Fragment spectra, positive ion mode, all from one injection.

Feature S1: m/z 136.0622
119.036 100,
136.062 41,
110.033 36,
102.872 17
Ion formula C3H11N3OP+; adduct and structure open. May be an in-source fragment. Confidence 0.94. tR 3.8 min. CE 15.
Peaks:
  119.036 = C3H8N2OP+ loss of NH3

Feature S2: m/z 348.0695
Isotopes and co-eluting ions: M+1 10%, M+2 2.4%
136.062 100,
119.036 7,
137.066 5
Ion formula C10H15N5O7P+; adduct and structure open. Confidence 1.00. tR 4.1 min. CE 15.
Peaks:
  136.062 = C5H6N5+
  119.036 = C5H3N4+

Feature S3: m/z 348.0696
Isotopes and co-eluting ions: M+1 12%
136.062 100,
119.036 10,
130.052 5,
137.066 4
Ion formula C10H15N5O7P+; adduct and structure open. Confidence 1.00. tR 4.5 min. CE 15.
Peaks:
  136.062 = C5H6N5+
  119.036 = C5H3N4+

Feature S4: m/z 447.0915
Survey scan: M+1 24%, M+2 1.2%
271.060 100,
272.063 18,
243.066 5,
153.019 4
Likely formula C21H18O11 ([M+H]+, ion C21H19O11+). Class: Isoflavonoids. Confidence 0.98. tR 8.0 min. CE 15.
Peaks:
  271.060 = C15H11O5+ loss of C6H8O6
  243.066 = C14H11O4+
  153.019 = C7H5O4+
Structure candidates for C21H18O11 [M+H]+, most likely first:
  O=C(O)C1OC(Oc2cc(O)c3c(=O)c(-c4ccc(O)cc4)coc3c2)C(O)C(O)C1O, p=0.16
  not listed, p=0.84

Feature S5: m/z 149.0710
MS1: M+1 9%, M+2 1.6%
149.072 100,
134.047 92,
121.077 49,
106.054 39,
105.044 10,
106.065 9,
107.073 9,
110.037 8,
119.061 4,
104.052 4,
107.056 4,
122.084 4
Likely formula C8H8N2O ([M+H]+, ion C8H9N2O+). Confidence 0.95. tR 8.3 min. CE 15.
Peaks:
  149.072 = precursor
  134.047 = C7H6N2O+•
  121.077 = C7H9N2+ loss of CO
  119.061 = C7H7N2+ loss of CH2O
  106.065 = C7H8N+ loss of HNCO
  105.044 = C6H5N2+ loss of C2H4O
Structure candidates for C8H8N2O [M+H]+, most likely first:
  5-methyl-1,3-dihydrobenzimidazol-2-one, Cc1ccc2[nH]c(=O)[nH]c2c1, p=0.50
  4-methyl-1,3-dihydrobenzimidazol-2-one, Cc1cccc2[nH]c(=O)[nH]c12, p=0.09
  not listed, p=0.41

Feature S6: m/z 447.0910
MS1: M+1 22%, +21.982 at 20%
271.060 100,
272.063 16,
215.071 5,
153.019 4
Likely formula C21H18O11 ([M+H]+, ion C21H19O11+). Confidence 0.99. tR 8.6 min. CE 15.
Peaks:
  271.060 = C15H11O5+ loss of C6H8O6
  215.071 = C13H11O3+
  153.019 = C7H5O4+
Structure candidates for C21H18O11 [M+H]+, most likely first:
  O=C(O)C1OC(Oc2cc(O)c3c(=O)c(-c4ccc(O)cc4)coc3c2)C(O)C(O)C1O, p=0.16
  not listed, p=0.84

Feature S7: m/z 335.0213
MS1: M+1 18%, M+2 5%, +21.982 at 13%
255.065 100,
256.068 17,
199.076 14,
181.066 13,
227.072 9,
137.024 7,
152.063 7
Likely formula C15H10O7S ([M+H]+, ion C15H11O7S+). Class: Isoflavonoids. Confidence 0.96. tR 9.4 min. CE 15.
Peaks:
  255.065 = C15H11O4+ loss of SO3
  227.072 = C14H11O3+ loss of CO4S
  199.076 = C13H11O2+ loss of C2O5S
  181.066 = C13H9O+ loss of C2H2O6S
  137.024 = C7H5O3+ loss of C8H6O4S
Structure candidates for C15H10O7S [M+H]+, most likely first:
  [3-(4-hydroxyphenyl)-4-oxochromen-7-yl] hydrogen sulfate, O=c1c(-c2ccc(O)cc2)coc2cc(OS(=O)(=O)O)ccc12, p=0.19
  Daidzein 4'-sulfate, O=c1c(-c2ccc(OS(=O)(=O)O)cc2)coc2cc(O)ccc12, p=0.12
  not listed, p=0.69

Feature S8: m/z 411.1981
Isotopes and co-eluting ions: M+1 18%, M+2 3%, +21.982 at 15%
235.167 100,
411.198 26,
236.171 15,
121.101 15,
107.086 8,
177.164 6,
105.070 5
Likely formula C19H32O8 ([M+Na]+, ion C19H32NaO8+). Confidence 0.95. tR 9.5 min. CE 15.
Peaks:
  411.198 = precursor
  235.167 = C13H24NaO2+ loss of C6H8O6
  177.164 = C13H21+
  121.101 = C9H13+
  107.086 = C8H11+
  105.070 = C8H9+

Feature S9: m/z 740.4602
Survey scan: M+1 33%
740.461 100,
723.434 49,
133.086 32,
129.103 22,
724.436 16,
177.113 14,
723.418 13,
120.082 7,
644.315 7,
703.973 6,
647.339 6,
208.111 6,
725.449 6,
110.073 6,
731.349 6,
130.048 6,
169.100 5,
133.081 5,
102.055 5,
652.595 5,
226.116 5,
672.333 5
C43H63N3NaO6+ fits the precursor and fragments; [M+Na]+ of C43H63N3O6. Structure not assigned. tR 9.9 min. CE 15.
Peaks:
  740.461 = precursor
  723.434 = C43H60N2NaO6+ loss of NH3
  226.116 = C8H17N3NaO3+
  208.111 = C13H15NNa+
  130.048 = C3H9NNaO3+
  129.103 = C6H13N2O+
  120.082 = C8H10N+
  102.055 = C4H8NO2+

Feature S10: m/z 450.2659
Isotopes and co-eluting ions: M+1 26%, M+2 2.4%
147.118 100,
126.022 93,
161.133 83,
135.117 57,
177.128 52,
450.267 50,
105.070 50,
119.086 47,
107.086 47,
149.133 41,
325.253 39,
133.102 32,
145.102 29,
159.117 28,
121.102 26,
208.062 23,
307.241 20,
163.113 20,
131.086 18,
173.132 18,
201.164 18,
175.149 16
Ion formula C25H40NO4S+; adduct and structure open. Class: Steroids and steroid derivatives. Confidence 0.99. tR 10.2 min. CE 15.
Peaks:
  450.267 = precursor
  325.253 = C23H33O+ loss of C2H7NO3S
  201.164 = C15H21+
  177.128 = C12H17O+
  175.149 = C13H19+
  173.132 = C13H17+
  163.113 = C11H15O+
  161.133 = C12H17+
  159.117 = C12H15+
  149.133 = C11H17+
  147.118 = C11H15+
  145.102 = C11H13+
  135.117 = C10H15+
  133.102 = C10H13+
  131.086 = C10H11+
  126.022 = C2H8NO3S+
  121.102 = C9H13+
  119.086 = C9H11+
  107.086 = C8H11+
  105.070 = C8H9+

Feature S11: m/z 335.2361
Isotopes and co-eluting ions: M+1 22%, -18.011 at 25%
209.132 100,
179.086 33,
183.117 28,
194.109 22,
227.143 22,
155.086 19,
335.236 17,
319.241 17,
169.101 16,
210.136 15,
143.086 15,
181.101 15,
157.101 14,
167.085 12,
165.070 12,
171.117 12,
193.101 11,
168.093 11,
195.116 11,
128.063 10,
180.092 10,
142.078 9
Ion formula C24H31O+; adduct and structure open. Confidence 0.90. tR 10.5 min. CE 15.
Peaks:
  335.236 = precursor
  209.132 = C16H17+ loss of C8H14O
  194.109 = C15H14+•
  193.101 = C15H13+ loss of C9H18O
  183.117 = C14H15+ loss of C10H16O
  181.101 = C14H13+ loss of C10H18O
  179.086 = C14H11+ loss of C10H20O
  171.117 = C13H15+ loss of C11H16O
  169.101 = C13H13+ loss of C11H18O
  167.085 = C13H11+ loss of C11H20O
  165.070 = C13H9+ loss of C11H22O
  157.101 = C12H13+ loss of C12H18O
  155.086 = C12H11+ loss of C12H20O
  143.086 = C11H11+ loss of C13H20O
  128.063 = C10H8+•

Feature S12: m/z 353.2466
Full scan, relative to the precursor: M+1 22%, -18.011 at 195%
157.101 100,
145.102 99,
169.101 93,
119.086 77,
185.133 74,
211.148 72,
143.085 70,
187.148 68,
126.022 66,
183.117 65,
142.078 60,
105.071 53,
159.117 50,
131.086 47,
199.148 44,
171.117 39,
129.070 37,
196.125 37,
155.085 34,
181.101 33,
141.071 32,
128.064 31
Ion formula C24H33O2+; adduct and structure open. Confidence 0.95. tR 10.5 min. CE 15.
Peaks:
  211.148 = C16H19+ loss of C8H14O2
  199.148 = C15H19+ loss of C9H14O2
  196.125 = C15H16+•
  185.133 = C14H17+ loss of C10H16O2
  183.117 = C14H15+ loss of C10H18O2
  181.101 = C14H13+ loss of C10H20O2
  171.117 = C13H15+ loss of C11H18O2
  169.101 = C13H13+ loss of C11H20O2
  159.117 = C12H15+ loss of C12H18O2
  157.101 = C12H13+ loss of C12H20O2
  145.102 = C11H13+
  143.085 = C11H11+
  142.078 = C11H10+•
  141.071 = C11H9+
  131.086 = C10H11+
  129.070 = C10H9+
  119.086 = C9H11+
  105.071 = C8H9+

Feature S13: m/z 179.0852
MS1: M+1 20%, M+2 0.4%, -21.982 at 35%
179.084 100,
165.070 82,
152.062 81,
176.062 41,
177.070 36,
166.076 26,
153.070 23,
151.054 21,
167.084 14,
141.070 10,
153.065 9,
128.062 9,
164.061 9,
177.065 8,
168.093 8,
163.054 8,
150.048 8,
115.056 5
Best ion formula, uncertain: C14H11+. Confidence 0.89. tR 10.7 min. CE 15.
Peaks:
  179.084 = precursor
  165.070 = C13H9+ loss of CH2
  163.054 = C13H7+ loss of CH4
  153.070 = C12H9+ loss of C2H2
  152.062 = C12H8+•
  151.054 = C12H7+ loss of C2H4
  141.070 = C11H9+ loss of C3H2
  128.062 = C10H8+•
  115.056 = C9H7+ loss of C5H4

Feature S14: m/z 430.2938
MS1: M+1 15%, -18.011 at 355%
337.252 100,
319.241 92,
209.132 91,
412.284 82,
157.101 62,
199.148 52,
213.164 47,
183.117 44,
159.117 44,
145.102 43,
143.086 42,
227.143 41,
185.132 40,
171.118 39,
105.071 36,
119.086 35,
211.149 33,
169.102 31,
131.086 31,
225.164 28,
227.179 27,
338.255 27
[M+H-2H2O]+ of C26H43NO6: glycocholic acid, CC(CCC(=O)NCC(=O)O)C1CCC2C3C(O)CC4CC(O)CCC4(C)C3CC(O)C12C, or an isomer much like it. Class: Steroids and steroid derivatives. Confidence 0.95. tR 11.1 min. CE 15.
Peaks:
  337.252 = C24H33O+ loss of C2H7NO3
  227.179 = C17H23+
  227.143 = C16H19O+
  225.164 = C17H21+
  213.164 = C16H21+
  211.149 = C16H19+
  209.132 = C16H17+
  199.148 = C15H19+
  185.132 = C14H17+
  183.117 = C14H15+
  171.118 = C13H15+
  169.102 = C13H13+
  159.117 = C12H15+
  157.101 = C12H13+
  145.102 = C11H13+
  143.086 = C11H11+
  131.086 = C10H11+
  119.086 = C9H11+
  105.071 = C8H9+
Structure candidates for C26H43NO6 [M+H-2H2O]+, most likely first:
  glycocholic acid, CC(CCC(=O)NCC(=O)O)C1CCC2C3C(O)CC4CC(O)CCC4(C)C3CC(O)C12C, p=0.42
  not listed, p=0.58

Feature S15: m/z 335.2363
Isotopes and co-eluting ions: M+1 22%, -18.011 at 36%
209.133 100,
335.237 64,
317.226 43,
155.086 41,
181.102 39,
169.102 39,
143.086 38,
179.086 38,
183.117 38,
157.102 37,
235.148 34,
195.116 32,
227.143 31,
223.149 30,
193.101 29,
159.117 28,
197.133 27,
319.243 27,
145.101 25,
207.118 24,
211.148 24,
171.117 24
Ion formula C24H31O+; adduct and structure open. Confidence 0.90. tR 11.2 min. CE 15.
Peaks:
  335.237 = precursor
  317.226 = C24H29+ loss of H2O
  235.148 = C18H19+ loss of C6H12O
  227.143 = C16H19O+ loss of C8H12
  223.149 = C17H19+ loss of C7H12O
  209.133 = C16H17+ loss of C8H14O
  207.118 = C16H15+ loss of C8H16O
  197.133 = C15H17+ loss of C9H14O
  193.101 = C15H13+ loss of C9H18O
  183.117 = C14H15+ loss of C10H16O
  181.102 = C14H13+ loss of C10H18O
  179.086 = C14H11+ loss of C10H20O
  171.117 = C13H15+ loss of C11H16O
  169.102 = C13H13+ loss of C11H18O
  159.117 = C12H15+ loss of C12H16O
  157.102 = C12H13+ loss of C12H18O
  155.086 = C12H11+ loss of C12H20O
  145.101 = C11H13+ loss of C13H18O
  143.086 = C11H11+ loss of C13H20O

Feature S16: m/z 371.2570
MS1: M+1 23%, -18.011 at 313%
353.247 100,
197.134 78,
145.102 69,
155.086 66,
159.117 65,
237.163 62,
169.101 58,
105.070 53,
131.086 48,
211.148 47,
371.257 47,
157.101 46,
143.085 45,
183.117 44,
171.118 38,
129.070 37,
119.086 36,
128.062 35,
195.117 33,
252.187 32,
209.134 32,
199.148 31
Ion formula C24H35O3+; adduct and structure open. Class: Steroids and steroid derivatives. Confidence 1.00. tR 11.3 min. CE 15.
Peaks:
  371.257 = precursor
  353.247 = C24H33O2+ loss of H2O
  237.163 = C18H21+ loss of C6H14O3
  211.148 = C16H19+ loss of C8H16O3
  209.134 = C16H17+ loss of C8H18O3
  199.148 = C15H19+ loss of C9H16O3
  197.134 = C15H17+ loss of C9H18O3
  195.117 = C15H15+ loss of C9H20O3
  183.117 = C14H15+ loss of C10H20O3
  171.118 = C13H15+
  169.101 = C13H13+
  159.117 = C12H15+
  157.101 = C12H13+
  155.086 = C12H11+
  145.102 = C11H13+
  143.085 = C11H11+
  131.086 = C10H11+
  129.070 = C10H9+
  128.062 = C10H8+•
  119.086 = C9H11+
  105.070 = C8H9+

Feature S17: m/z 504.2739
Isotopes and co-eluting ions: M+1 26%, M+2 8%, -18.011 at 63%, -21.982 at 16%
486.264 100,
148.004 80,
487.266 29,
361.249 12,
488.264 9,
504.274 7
Level 3: related to the [M+Na]+ ion of (((3a,23R)-3,23-dihydroxy-24-oxocholan-24-yl)amino)ethanesulfonic acid, CC(CC(O)C(=O)NCCS(=O)(=O)O)C1CCC2C3CCC4CC(O)CCC4(C)C3CCC12C, with -H2O (-18.0106 Da). Ion formula C26H43NNaO5S+. tR 11.3 min. CE 15.
Peaks:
  504.274 = precursor
  486.264 = C26H41NNaO4S+ loss of H2O
  148.004 = C2H7NNaO3S+

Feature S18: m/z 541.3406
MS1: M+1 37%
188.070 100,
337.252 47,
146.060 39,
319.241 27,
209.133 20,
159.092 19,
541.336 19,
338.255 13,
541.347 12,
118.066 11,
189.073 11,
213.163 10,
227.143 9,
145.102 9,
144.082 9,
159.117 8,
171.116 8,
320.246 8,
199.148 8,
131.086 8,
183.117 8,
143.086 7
Ion formula C35H45N2O3+; adduct and structure open. This ion alone may not settle the call. Confidence 0.94. tR 11.7 min. CE 15.
Peaks:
  541.347 = precursor
  227.143 = C16H19O+
  209.133 = C16H17+
  199.148 = C15H19+
  188.070 = C11H10NO2+
  183.117 = C14H15+
  159.117 = C12H15+
  159.092 = C10H11N2+
  146.060 = C9H8NO+
  145.102 = C11H13+
  144.082 = C10H10N+
  143.086 = C11H11+
  131.086 = C10H11+
  118.066 = C8H8N+

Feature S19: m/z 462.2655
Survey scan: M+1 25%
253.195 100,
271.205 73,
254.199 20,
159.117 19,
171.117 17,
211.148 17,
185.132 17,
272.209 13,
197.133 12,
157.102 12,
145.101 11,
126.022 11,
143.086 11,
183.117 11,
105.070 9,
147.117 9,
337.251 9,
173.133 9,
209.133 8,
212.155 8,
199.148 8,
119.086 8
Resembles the [M+H-2H2O]+ spectrum of (((3a,7a,12a)-3,7,12-trihydroxy-24-oxocholan-22-en-24-yl)amino)ethanesulfonic acid (CC(C=CC(=O)NCCS(=O)(=O)O)C1CCC2C3C(O)CC4CC(O)CCC4(C)C3CC(O)C12C, m/z 478.2622); the precursor differs by -O. Ion formula C26H40NO4S+. The formula is firmer than the structure. tR 11.7 min. CE 15.
Peaks:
  271.205 = C19H27O+ loss of C7H13NO3S
  253.195 = C19H25+
  211.148 = C16H19+
  209.133 = C16H17+
  199.148 = C15H19+
  197.133 = C15H17+
  185.132 = C14H17+
  183.117 = C14H15+
  173.133 = C13H17+
  171.117 = C13H15+
  159.117 = C12H15+
  157.102 = C12H13+
  147.117 = C11H15+
  145.101 = C11H13+
  143.086 = C11H11+
  126.022 = C2H8NO3S+
  105.070 = C8H9+

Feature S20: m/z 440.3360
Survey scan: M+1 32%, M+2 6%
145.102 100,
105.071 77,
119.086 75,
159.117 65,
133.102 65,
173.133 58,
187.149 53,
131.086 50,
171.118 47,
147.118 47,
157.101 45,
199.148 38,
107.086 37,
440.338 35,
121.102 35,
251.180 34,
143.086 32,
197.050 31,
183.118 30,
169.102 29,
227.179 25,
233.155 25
Best ion formula, uncertain: C25H46NO5+. Confidence 0.59. tR 12.0 min. CE 15.
Peaks:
  440.338 = precursor
  233.155 = C15H21O2+
  227.179 = C17H23+
  199.148 = C15H19+
  187.149 = C14H19+
  183.118 = C14H15+
  173.133 = C13H17+
  169.102 = C13H13+
  159.117 = C12H15+
  157.101 = C12H13+
  147.118 = C11H15+
  145.102 = C11H13+
  143.086 = C11H11+
  133.102 = C10H13+
  131.086 = C10H11+
  121.102 = C9H13+
  119.086 = C9H11+
  107.086 = C8H11+
  105.071 = C8H9+

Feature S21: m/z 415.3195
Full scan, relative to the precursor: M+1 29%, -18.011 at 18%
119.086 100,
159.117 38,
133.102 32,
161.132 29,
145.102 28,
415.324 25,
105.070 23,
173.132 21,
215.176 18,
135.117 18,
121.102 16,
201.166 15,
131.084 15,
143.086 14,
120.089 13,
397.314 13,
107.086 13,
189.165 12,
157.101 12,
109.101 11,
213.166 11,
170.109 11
Ion formula C27H43O3+; adduct and structure open. Confidence 0.99. tR 12.2 min. CE 15.
Peaks:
  415.324 = precursor
  189.165 = C14H21+
  173.132 = C13H17+
  170.109 = C13H14+•
  161.132 = C12H17+
  159.117 = C12H15+
  157.101 = C12H13+
  145.102 = C11H13+
  143.086 = C11H11+
  135.117 = C10H15+
  133.102 = C10H13+
  121.102 = C9H13+
  119.086 = C9H11+
  109.101 = C8H13+
  107.086 = C8H11+
  105.070 = C8H9+
Structure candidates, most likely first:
  CCC1C(O)C2C(CC(O)C3(C)C(C(C)CC(C)C(=O)O)CCC23)C2(C)CCC(O)CC12 as [M+H-2H2O]+, p=0.06
  CCCC1C(=O)C2C3CCC(C(C)CCC(=O)O)C3(C)CCC2C2(C)CCC(O)CC12 as [M+H-H2O]+, p=0.04
  1beta,3alpha,7alpha-trihydroxy-5beta-cholestan-26-oic acid, CC(CCCC(C)C1CCC2C3C(O)CC4CC(O)CC(O)C4(C)C3CCC12C)C(=O)O as [M+H-2H2O]+, p=0.03
  not listed, p=0.87

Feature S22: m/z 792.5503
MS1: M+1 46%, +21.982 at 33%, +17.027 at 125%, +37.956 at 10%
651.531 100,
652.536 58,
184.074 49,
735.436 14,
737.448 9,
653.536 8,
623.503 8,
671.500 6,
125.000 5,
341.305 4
Ion formula C45H79NO8P+; adduct and structure open. Class: Glycerophospholipids. Confidence 1.00. tR 14.1 min. CE 15.
Peaks:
  671.500 = C38H72O7P+ loss of C7H7NO
  341.305 = C21H41O3+
  184.074 = C5H15NO4P+
  125.000 = C2H6O4P+

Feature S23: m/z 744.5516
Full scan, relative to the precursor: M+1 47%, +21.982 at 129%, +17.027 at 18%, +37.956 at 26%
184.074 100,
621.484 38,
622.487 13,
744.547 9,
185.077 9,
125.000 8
Likely formula C41H78NO8P ([M+H]+, ion C41H79NO8P+). Confidence 0.94. tR 14.8 min. CE 15.
Peaks:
  184.074 = C5H15NO4P+
  125.000 = C2H6O4P+

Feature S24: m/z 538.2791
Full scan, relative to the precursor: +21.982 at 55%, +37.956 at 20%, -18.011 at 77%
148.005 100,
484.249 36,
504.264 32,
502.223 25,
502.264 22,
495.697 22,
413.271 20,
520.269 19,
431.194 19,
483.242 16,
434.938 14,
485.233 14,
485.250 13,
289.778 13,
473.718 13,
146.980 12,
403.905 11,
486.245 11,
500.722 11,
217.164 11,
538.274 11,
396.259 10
Ion formula C26H45NNaO7S+; adduct and structure open. Class: Steroids and steroid derivatives. Confidence 0.96. tR 16.4 min. CE 15.
Peaks:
  413.271 = C21H42NaO4S+ loss of C5H3NO3
  396.259 = C22H38NO3S+ loss of C4H7NaO4
  148.005 = C2H7NNaO3S+
  146.980 = C3HNO6+•

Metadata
Mass spectrometer: Waters SYNAPT G2-S
